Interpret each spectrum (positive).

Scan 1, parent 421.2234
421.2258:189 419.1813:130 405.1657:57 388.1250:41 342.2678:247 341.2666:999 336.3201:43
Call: C18H38NaO7S+; most likely C18H38O7S as [M+Na]+. No structure assigned. Class: Organic sulfuric acids and derivatives. RT 6.1 min.
Chance of each structure for C18H38O7S [M+Na]+: 2-[2-(2-dodecoxyethoxy)ethoxy]ethyl hydrogen sulfate, CCCCCCCCCCCCOCCOCCOCCOS(=O)(=O)O 51%; not listed 49%
Peak assignments: 341.2666 C18H38NaO4+ loss of SO3; 421.2258 precursor

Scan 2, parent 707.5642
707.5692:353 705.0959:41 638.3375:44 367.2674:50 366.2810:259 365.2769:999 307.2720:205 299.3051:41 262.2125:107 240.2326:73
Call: The ion is C38H76N4NaO6+. Class: Carboxylic acids and derivatives. RT 4.7 min.
Peak assignments: 240.2326 C15H30NO+; 299.3051 C18H39N2O+; 707.5692 precursor

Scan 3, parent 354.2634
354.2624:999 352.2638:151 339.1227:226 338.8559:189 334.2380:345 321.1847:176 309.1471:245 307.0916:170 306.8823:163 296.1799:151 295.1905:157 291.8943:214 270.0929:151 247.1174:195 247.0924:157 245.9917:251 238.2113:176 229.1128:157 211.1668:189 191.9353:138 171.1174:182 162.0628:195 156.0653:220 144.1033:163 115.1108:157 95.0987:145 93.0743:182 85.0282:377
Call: Level 3: CAR 13:2 | C20H35NO4 | [M+H]+. Double-bond position and branching are not determined. RT 4.7 min.
Peak assignments: 85.0282 C4H5O2+; 115.1108 C7H15O+; 144.1033 C7H14NO2+; 156.0653 C7H10NO3+ loss of C13H26O; 171.1174 C13H15+ loss of C7H21NO4; 295.1905 C17H27O4+ loss of C3H9N; 354.2624 precursor

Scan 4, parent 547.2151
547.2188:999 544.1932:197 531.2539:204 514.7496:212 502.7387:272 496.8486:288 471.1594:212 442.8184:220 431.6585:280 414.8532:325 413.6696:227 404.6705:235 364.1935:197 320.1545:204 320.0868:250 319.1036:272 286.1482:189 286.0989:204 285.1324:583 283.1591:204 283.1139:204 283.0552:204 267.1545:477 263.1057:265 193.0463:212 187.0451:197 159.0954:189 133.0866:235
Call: C26H36NaO11+; most likely C26H36O11 as [M+Na]+. No structure assigned. Another ion of the same compound would help confirm this. RT 3.0 min.
Peak assignments: 133.0866 C6H13O3+; 187.0451 C4H11O8+; 193.0463 C8H10NaO4+; 267.1545 C13H24NaO4+; 471.1594 C23H28NaO9+ loss of C3H8O2; 547.2188 precursor

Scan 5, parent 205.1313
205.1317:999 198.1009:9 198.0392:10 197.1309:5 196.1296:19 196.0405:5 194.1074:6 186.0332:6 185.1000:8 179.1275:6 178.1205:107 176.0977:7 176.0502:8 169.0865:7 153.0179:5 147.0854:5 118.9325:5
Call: C10H18N2NaO+; most likely C10H18N2O as [M+Na]+. No structure assigned. Another ion of the same compound would help confirm this. RT 3.2 min.
Peak assignments: 178.1205 C9H17NNaO+ loss of HCN; 205.1317 precursor

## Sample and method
MS platform: maXis
Sample metadata: method: reverse phase C18, positive ESI, Maxis Impact II; run type: pooled QC
Data set: Lululemon clothes study
MassIVE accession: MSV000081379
